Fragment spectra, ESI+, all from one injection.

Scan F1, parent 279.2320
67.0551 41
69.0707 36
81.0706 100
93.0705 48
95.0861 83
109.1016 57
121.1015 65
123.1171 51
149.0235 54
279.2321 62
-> Ion formula C18H31O2+; adduct and structure open. Class: Fatty Acyls. Estimated probability 1.00. Collision energy 27.5.
Fragment ions: m/z 67.0551 C5H7+; m/z 69.0707 C5H9+; m/z 81.0706 C6H9+; m/z 93.0705 C7H9+; m/z 95.0861 C7H11+; m/z 109.1016 C8H13+; m/z 121.1015 C9H13+; m/z 123.1171 C9H15+; m/z 279.2321 C18H31O2+ (precursor)

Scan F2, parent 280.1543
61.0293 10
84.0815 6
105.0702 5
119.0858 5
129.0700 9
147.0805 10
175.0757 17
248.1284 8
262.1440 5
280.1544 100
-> Ion formula C15H22NO4+; adduct and structure open. Estimated probability 1.00. Collision energy 27.5.
Fragment ions: m/z 61.0293 C2H5O2+; m/z 84.0815 C5H10N+; m/z 105.0702 C8H9+; m/z 119.0858 C9H11+; m/z 129.0700 C10H9+; m/z 147.0805 C10H11O+; m/z 175.0757 C11H11O2+; m/z 248.1284 C14H18NO3+ loss of CH4O; m/z 262.1440 C15H20NO3+ loss of H2O; m/z 280.1544 C15H22NO4+ (precursor)

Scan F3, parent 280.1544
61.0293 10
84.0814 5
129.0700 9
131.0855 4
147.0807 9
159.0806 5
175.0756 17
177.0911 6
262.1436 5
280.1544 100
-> Ion formula C15H22NO4+; adduct and structure open. Estimated probability 1.00. Collision energy 27.5.
Fragment ions: m/z 61.0293 C2H5O2+; m/z 84.0814 C5H10N+; m/z 129.0700 C10H9+; m/z 131.0855 C10H11+; m/z 147.0807 C10H11O+; m/z 159.0806 C11H11O+; m/z 175.0756 C11H11O2+; m/z 177.0911 C11H13O2+; m/z 262.1436 C15H20NO3+ loss of H2O; m/z 280.1544 C15H22NO4+ (precursor)

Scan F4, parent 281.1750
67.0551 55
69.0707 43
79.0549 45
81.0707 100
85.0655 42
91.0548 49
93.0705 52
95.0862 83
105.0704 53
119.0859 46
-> [M+H]+ of C16H24O4: CC1CCCC=CC2CC(O)CC2C(O)C=CC(=O)O1, or an isomer much like it. Estimated probability 0.92. Collision energy 27.5.
Structure candidates for C16H24O4 [M+H]+, most likely first: CC1CCCC=CC2CC(O)CC2C(O)C=CC(=O)O1 0.13; none of these 0.87
Fragment ions: m/z 67.0551 C5H7+; m/z 69.0707 C5H9+; m/z 79.0549 C6H7+; m/z 81.0707 C6H9+; m/z 85.0655 C5H9O+; m/z 91.0548 C7H7+; m/z 93.0705 C7H9+; m/z 95.0862 C7H11+; m/z 105.0704 C8H9+; m/z 119.0859 C9H11+

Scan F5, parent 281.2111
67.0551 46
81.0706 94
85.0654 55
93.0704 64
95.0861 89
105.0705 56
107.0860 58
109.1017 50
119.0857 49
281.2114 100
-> Ion C17H29O3+, likely [M+H]+ of C17H28O3; structure open. Estimated probability 0.78. Collision energy 27.5.
Fragment ions: m/z 67.0551 C5H7+; m/z 81.0706 C6H9+; m/z 85.0654 C5H9O+; m/z 93.0704 C7H9+; m/z 95.0861 C7H11+; m/z 105.0705 C8H9+; m/z 107.0860 C8H11+; m/z 109.1017 C8H13+; m/z 119.0857 C9H11+; m/z 281.2114 C17H29O3+ (precursor)

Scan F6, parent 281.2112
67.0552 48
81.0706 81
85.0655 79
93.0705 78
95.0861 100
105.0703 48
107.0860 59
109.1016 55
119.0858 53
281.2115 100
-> Ion formula C17H29O3+; adduct and structure open. Estimated probability 0.99. Collision energy 27.5.
Fragment ions: m/z 67.0552 C5H7+; m/z 81.0706 C6H9+; m/z 85.0655 C5H9O+; m/z 93.0705 C7H9+; m/z 95.0861 C7H11+; m/z 105.0703 C8H9+; m/z 107.0860 C8H11+; m/z 109.1016 C8H13+; m/z 119.0858 C9H11+; m/z 281.2115 C17H29O3+ (precursor)

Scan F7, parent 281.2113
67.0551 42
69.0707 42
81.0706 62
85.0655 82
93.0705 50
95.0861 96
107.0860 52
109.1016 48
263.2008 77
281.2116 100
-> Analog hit: FA 18:2;O3 | [M+H-H2O]+ | delta -30.0106 | -CH2O. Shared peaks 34, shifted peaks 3. Ion formula C17H29O3+. The scaffold is a hypothesis. Collision energy 27.5.
Fragment ions: m/z 67.0551 C5H7+; m/z 69.0707 C5H9+; m/z 81.0706 C6H9+; m/z 93.0705 C7H9+; m/z 95.0861 C7H11+; m/z 107.0860 C8H11+; m/z 109.1016 C8H13+; m/z 263.2008 C17H27O2+ loss of H2O; m/z 281.2116 C17H29O3+ (precursor)

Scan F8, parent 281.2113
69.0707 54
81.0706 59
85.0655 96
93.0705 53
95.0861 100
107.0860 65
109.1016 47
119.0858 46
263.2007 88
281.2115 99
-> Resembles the [M+H-H2O]+ spectrum of FA 18:2;O3 (m/z 311.2217); the precursor differs by -CH2O. (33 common, 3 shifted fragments) That gives C17H29O3+. The scaffold is a hypothesis. Collision energy 27.5.
Fragment ions: m/z 69.0707 C5H9+; m/z 81.0706 C6H9+; m/z 93.0705 C7H9+; m/z 95.0861 C7H11+; m/z 107.0860 C8H11+; m/z 109.1016 C8H13+; m/z 119.0858 C9H11+; m/z 263.2007 C17H27O2+ loss of H2O; m/z 281.2115 C17H29O3+ (precursor)

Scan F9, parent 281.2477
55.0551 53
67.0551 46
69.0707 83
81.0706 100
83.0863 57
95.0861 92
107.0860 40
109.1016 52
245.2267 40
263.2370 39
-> Ion formula C18H33O2+; adduct and structure open. Class: Fatty Acyls. Estimated probability 1.00. Collision energy 27.5.
Fragment ions: m/z 55.0551 C4H7+; m/z 67.0551 C5H7+; m/z 69.0707 C5H9+; m/z 81.0706 C6H9+; m/z 83.0863 C6H11+; m/z 95.0861 C7H11+; m/z 107.0860 C8H11+; m/z 109.1016 C8H13+; m/z 245.2267 C18H29+ loss of 2 H2O; m/z 263.2370 C18H31O+ loss of H2O

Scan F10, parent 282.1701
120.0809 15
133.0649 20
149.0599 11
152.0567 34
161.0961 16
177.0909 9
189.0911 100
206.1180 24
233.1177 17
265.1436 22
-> Ion formula C15H24NO4+; adduct and structure open. Estimated probability 1.00. Collision energy 27.5.
Fragment ions: m/z 120.0809 C8H10N+; m/z 133.0649 C9H9O+; m/z 149.0599 C9H9O2+; m/z 161.0961 C11H13O+; m/z 177.0909 C11H13O2+; m/z 189.0911 C12H13O2+ loss of C3H11NO2; m/z 206.1180 C12H16NO2+ loss of C3H8O2; m/z 233.1177 C14H17O3+ loss of CH7NO; m/z 265.1436 C15H21O4+ loss of NH3

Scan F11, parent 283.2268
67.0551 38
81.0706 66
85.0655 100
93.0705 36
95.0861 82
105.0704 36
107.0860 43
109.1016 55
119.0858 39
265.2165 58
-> Ion formula C17H31O3+; adduct and structure open. Estimated probability 0.99. Collision energy 27.5.
Fragment ions: m/z 67.0551 C5H7+; m/z 81.0706 C6H9+; m/z 85.0655 C5H9O+; m/z 93.0705 C7H9+; m/z 95.0861 C7H11+; m/z 105.0704 C8H9+; m/z 107.0860 C8H11+; m/z 109.1016 C8H13+; m/z 119.0858 C9H11+; m/z 265.2165 C17H29O2+ loss of H2O

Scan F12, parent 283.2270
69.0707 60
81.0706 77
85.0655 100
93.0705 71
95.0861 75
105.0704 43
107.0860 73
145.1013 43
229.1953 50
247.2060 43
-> Ion formula C17H31O3+; adduct and structure open. Estimated probability 0.97. Collision energy 27.5.
Fragment ions: m/z 69.0707 C5H9+; m/z 81.0706 C6H9+; m/z 85.0655 C5H9O+; m/z 93.0705 C7H9+; m/z 95.0861 C7H11+; m/z 105.0704 C8H9+; m/z 107.0860 C8H11+; m/z 145.1013 C11H13+; m/z 229.1953 C17H25+ loss of 3 H2O; m/z 247.2060 C17H27O+ loss of 2 H2O

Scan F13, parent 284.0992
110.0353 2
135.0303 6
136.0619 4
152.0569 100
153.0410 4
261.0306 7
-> Ion C10H14N5O5+, likely [M+H]+ of C10H13N5O5; structure open. Class: Purine nucleosides. Estimated probability 1.00. Collision energy 27.5.
Structure candidates for C10H13N5O5 [M+H]+, most likely first: Guanosine, Nc1nc2c(ncn2C2OC(CO)C(O)C2O)c(=O)[nH]1 0.43; none of these 0.57
Fragment ions: m/z 135.0303 C5H3N4O+; m/z 152.0569 C5H6N5O+; m/z 153.0410 C5H5N4O2+

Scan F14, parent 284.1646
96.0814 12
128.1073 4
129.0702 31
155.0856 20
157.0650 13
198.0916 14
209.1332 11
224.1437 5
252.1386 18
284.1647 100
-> Ion C18H22NO2+, likely [M+H]+ of C18H21NO2; structure open. Estimated probability 0.72. Collision energy 27.5.
Fragment ions: m/z 96.0814 C6H10N+; m/z 128.1073 C7H14NO+; m/z 129.0702 C10H9+; m/z 155.0856 C12H11+; m/z 157.0650 C11H9O+; m/z 198.0916 C13H12NO+ loss of C5H10O; m/z 209.1332 C16H17+ loss of C2H5NO2; m/z 224.1437 C16H18N+ loss of C2H4O2; m/z 252.1386 C17H18NO+ loss of CH4O; m/z 284.1647 C18H22NO2+ (precursor)

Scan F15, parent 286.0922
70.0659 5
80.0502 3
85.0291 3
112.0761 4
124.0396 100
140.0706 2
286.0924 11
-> Ion formula C12H16NO7+; adduct and structure open. Estimated probability 1.00. Collision energy 27.5.
Fragment ions: m/z 70.0659 C4H8N+; m/z 112.0761 C6H10NO+; m/z 124.0396 C6H6NO2+; m/z 286.0924 C12H16NO7+ (precursor)

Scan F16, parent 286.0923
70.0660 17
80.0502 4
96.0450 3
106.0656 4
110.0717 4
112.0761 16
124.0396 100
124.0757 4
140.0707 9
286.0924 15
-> Ion C12H16NO7+, likely [M+H]+ of C12H15NO7; structure open. Estimated probability 0.93. Collision energy 27.5.
Structure candidates, most likely first: O=CC(O)C(O)C(O)C(O)COC(=O)c1ccncc1 as [M+H]+ 0.08; N-Glucosylnicotinate, O=C(O)c1ccc[n+](C2OC(CO)C(O)C(O)C2O)c1 as [M]+ 0.07; O=C(OC1OC(CO)C(O)C(O)C1O)c1cccnc1 as [M+H]+ (in silico) 0.04; none of these 0.81
Fragment ions: m/z 70.0660 C4H8N+; m/z 112.0761 C6H10NO+; m/z 124.0396 C6H6NO2+; m/z 140.0707 C7H10NO2+; m/z 286.0924 C12H16NO7+ (precursor)

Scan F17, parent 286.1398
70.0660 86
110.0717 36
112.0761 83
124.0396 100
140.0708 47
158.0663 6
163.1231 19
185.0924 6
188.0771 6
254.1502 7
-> Ion C12H20N3O5+, likely [M+H]+ of C12H19N3O5; structure open. Estimated probability 0.97. Collision energy 27.5.
Fragment ions: m/z 70.0660 C4H8N+; m/z 110.0717 C5H8N3+; m/z 112.0761 C6H10NO+; m/z 124.0396 C6H6NO2+; m/z 140.0708 C7H10NO2+; m/z 163.1231 C10H15N2+; m/z 185.0924 C8H13N2O3+

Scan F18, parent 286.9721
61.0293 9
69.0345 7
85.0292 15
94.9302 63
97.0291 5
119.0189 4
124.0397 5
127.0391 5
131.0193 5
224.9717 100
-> Unassigned. Collision energy 27.5.

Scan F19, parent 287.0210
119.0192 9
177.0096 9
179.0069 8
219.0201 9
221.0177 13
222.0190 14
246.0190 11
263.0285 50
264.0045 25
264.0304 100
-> No confident match or formula. Collision energy 27.5.

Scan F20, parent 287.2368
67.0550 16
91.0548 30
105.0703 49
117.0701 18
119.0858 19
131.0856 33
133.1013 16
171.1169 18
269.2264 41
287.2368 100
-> Ion formula C20H31O+; adduct and structure open. Estimated probability 1.00. Collision energy 27.5.
Fragment ions: m/z 67.0550 C5H7+; m/z 91.0548 C7H7+; m/z 105.0703 C8H9+; m/z 117.0701 C9H9+; m/z 119.0858 C9H11+; m/z 131.0856 C10H11+; m/z 133.1013 C10H13+; m/z 171.1169 C13H15+; m/z 269.2264 C20H29+ loss of H2O; m/z 287.2368 C20H31O+ (precursor)

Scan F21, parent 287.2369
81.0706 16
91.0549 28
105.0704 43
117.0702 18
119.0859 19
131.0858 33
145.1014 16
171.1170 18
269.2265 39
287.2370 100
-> Ion formula C20H31O+; adduct and structure open. Estimated probability 1.00. Collision energy 27.5.
Fragment ions: m/z 81.0706 C6H9+; m/z 91.0549 C7H7+; m/z 105.0704 C8H9+; m/z 117.0702 C9H9+; m/z 119.0859 C9H11+; m/z 131.0858 C10H11+; m/z 145.1014 C11H13+; m/z 171.1170 C13H15+; m/z 269.2265 C20H29+ loss of H2O; m/z 287.2370 C20H31O+ (precursor)

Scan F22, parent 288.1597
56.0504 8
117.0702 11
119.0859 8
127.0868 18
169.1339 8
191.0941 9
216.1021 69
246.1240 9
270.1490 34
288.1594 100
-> Ion C17H22NO3+, likely [M+H]+ of C17H21NO3; structure open. Estimated probability 0.94. Collision energy 27.5.
Structure candidates for C17H21NO3 [M+H]+, most likely first: Cc1ccc(C)c(C2=C(O)C3(CCC(O)CC3)NC2=O)c1 0.41; Cc1ccc(C2=C(O)C3(CCC(O)CC3)NC2=O)c(C)c1 0.08; none of these 0.51
Fragment ions: m/z 56.0504 C3H6N+; m/z 117.0702 C9H9+; m/z 119.0859 C9H11+; m/z 191.0941 C11H13NO2+•; m/z 216.1021 C13H14NO2+ loss of C4H8O; m/z 270.1490 C17H20NO2+ loss of H2O; m/z 288.1594 C17H22NO3+ (precursor)

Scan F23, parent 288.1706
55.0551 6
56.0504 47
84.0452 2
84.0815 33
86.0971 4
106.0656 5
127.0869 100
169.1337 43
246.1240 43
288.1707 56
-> Ion formula C16H22N3O2+; adduct and structure open. Estimated probability 0.99. Collision energy 27.5.
Fragment ions: m/z 55.0551 C4H7+; m/z 56.0504 C3H6N+; m/z 84.0815 C5H10N+; m/z 86.0971 C5H12N+; m/z 106.0656 C7H8N+; m/z 127.0869 C6H11N2O+; m/z 169.1337 C9H17N2O+; m/z 246.1240 C13H16N3O2+ loss of C3H6; m/z 288.1707 C16H22N3O2+ (precursor)

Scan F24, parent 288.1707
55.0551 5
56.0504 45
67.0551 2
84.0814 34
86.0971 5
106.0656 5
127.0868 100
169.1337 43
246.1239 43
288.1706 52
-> Ion formula C16H22N3O2+; adduct and structure open. Estimated probability 0.99. Collision energy 27.5.
Fragment ions: m/z 55.0551 C4H7+; m/z 56.0504 C3H6N+; m/z 84.0814 C5H10N+; m/z 86.0971 C5H12N+; m/z 106.0656 C7H8N+; m/z 127.0868 C6H11N2O+; m/z 169.1337 C9H17N2O+; m/z 246.1239 C13H16N3O2+ loss of C3H6; m/z 288.1706 C16H22N3O2+ (precursor)

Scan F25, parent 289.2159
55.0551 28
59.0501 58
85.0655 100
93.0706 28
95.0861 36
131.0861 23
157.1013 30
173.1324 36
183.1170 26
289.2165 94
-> Ion formula C19H29O2+; adduct and structure open. Estimated probability 1.00. Collision energy 27.5.
Fragment ions: m/z 55.0551 C4H7+; m/z 59.0501 C3H7O+; m/z 85.0655 C5H9O+; m/z 93.0706 C7H9+; m/z 95.0861 C7H11+; m/z 131.0861 C10H11+; m/z 157.1013 C12H13+; m/z 173.1324 C13H17+; m/z 289.2165 C19H29O2+ (precursor)

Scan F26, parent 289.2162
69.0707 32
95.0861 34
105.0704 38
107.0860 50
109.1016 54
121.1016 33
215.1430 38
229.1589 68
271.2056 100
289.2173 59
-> Ion formula C19H29O2+; adduct and structure open. Estimated probability 1.00. Collision energy 27.5.
Fragment ions: m/z 69.0707 C5H9+; m/z 95.0861 C7H11+; m/z 105.0704 C8H9+; m/z 107.0860 C8H11+; m/z 109.1016 C8H13+; m/z 121.1016 C9H13+; m/z 215.1430 C15H19O+ loss of C4H10O; m/z 229.1589 C16H21O+ loss of C3H8O; m/z 271.2056 C19H27O+ loss of H2O; m/z 289.2173 C19H29O2+ (precursor)

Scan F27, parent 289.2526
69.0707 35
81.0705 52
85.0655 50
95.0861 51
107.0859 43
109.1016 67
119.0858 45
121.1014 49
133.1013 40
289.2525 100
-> Ion formula C20H33O+; adduct and structure open. Estimated probability 1.00. Collision energy 27.5.
Fragment ions: m/z 69.0707 C5H9+; m/z 81.0705 C6H9+; m/z 85.0655 C5H9O+; m/z 95.0861 C7H11+; m/z 107.0859 C8H11+; m/z 109.1016 C8H13+; m/z 119.0858 C9H11+; m/z 121.1014 C9H13+; m/z 133.1013 C10H13+; m/z 289.2525 C20H33O+ (precursor)

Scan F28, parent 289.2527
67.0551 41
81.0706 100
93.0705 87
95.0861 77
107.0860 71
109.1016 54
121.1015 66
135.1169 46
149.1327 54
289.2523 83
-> Ion formula C20H33O+; adduct and structure open. Class: Prenol lipids. Estimated probability 1.00. Collision energy 27.5.
Fragment ions: m/z 67.0551 C5H7+; m/z 81.0706 C6H9+; m/z 93.0705 C7H9+; m/z 95.0861 C7H11+; m/z 107.0860 C8H11+; m/z 109.1016 C8H13+; m/z 121.1015 C9H13+; m/z 135.1169 C10H15+; m/z 149.1327 C11H17+; m/z 289.2523 C20H33O+ (precursor)

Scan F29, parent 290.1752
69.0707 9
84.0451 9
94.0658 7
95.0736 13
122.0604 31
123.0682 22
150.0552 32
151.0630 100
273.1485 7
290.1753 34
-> Ion formula C17H24NO3+; adduct and structure open. Estimated probability 0.94. Collision energy 27.5.
Fragment ions: m/z 69.0707 C5H9+; m/z 84.0451 C4H6NO+; m/z 94.0658 C6H8N+; m/z 122.0604 C7H8NO+; m/z 123.0682 C7H9NO+•; m/z 150.0552 C8H8NO2+; m/z 151.0630 C8H9NO2+•; m/z 273.1485 C17H21O3+ loss of NH3; m/z 290.1753 C17H24NO3+ (precursor)

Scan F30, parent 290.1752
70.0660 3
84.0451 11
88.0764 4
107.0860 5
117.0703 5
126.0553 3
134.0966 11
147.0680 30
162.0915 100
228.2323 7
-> Ion formula C17H24NO3+; adduct and structure open. Estimated probability 0.98. Collision energy 27.5.
Fragment ions: m/z 84.0451 C4H6NO+; m/z 88.0764 C4H10NO+; m/z 107.0860 C8H11+; m/z 117.0703 C9H9+; m/z 134.0966 C9H12N+; m/z 147.0680 C9H9NO+•; m/z 162.0915 C10H12NO+

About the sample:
Organism listed for the study: Adiantum capillus-veneris
Acquired on: Q Exactive
Data set: Reference metabolome of Adiantum capillus-veneris, several tissues, redundant spectra removed
